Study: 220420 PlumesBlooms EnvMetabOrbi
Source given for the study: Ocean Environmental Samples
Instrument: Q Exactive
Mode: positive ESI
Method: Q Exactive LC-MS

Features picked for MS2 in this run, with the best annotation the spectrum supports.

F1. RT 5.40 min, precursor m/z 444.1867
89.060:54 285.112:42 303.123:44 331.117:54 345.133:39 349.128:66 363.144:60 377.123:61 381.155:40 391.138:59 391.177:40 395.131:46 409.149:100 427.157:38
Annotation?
Fragments: 409.149 C20H25O9+, 391.138 C20H23O8+, 377.123 C19H21O8+, 363.144 C19H23O7+, 349.128 C18H21O7+, 331.117 C18H19O6+. Likely formula C20H26O10 ([M+NH4]+, ion C20H30NO10+).

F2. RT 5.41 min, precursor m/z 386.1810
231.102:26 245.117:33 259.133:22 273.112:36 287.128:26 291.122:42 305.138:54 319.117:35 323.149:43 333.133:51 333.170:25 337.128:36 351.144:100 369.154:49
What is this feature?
Peaks explained: 351.144 C18H23O7+, 333.133 C18H21O6+, 305.138 C17H21O5+. Likely formula C18H24O8 ([M+NH4]+, ion C18H28NO8+).

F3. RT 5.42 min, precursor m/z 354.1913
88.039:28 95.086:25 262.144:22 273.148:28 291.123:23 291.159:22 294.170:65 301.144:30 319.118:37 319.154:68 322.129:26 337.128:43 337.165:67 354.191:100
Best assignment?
Main product ions: 337.165 C18H25O6+, 319.154 C18H23O5+, 294.170 C16H24NO4+. Composition C18H28NO6+; not identified further.

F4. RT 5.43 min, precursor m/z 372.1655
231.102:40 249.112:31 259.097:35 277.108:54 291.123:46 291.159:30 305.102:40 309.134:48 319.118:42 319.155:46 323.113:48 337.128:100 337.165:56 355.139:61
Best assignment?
Fragment formulas: 355.139 C17H23O8+, 337.128 C17H21O7+, 323.113 C16H19O7+, 309.134 C16H21O6+, 291.123 C16H19O5+, 277.108 C15H17O5+. Likely formula C17H22O8 ([M+NH4]+, ion C17H26NO8+).

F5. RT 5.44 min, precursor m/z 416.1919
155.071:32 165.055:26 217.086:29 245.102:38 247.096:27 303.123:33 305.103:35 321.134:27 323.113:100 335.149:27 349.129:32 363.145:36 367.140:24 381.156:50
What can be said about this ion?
Main product ions: 381.156 C19H25O8+, 363.145 C19H23O7+, 323.113 C16H19O7+, 245.102 C11H17O6+. Likely formula C19H26O9 ([M+NH4]+, ion C19H30NO9+).
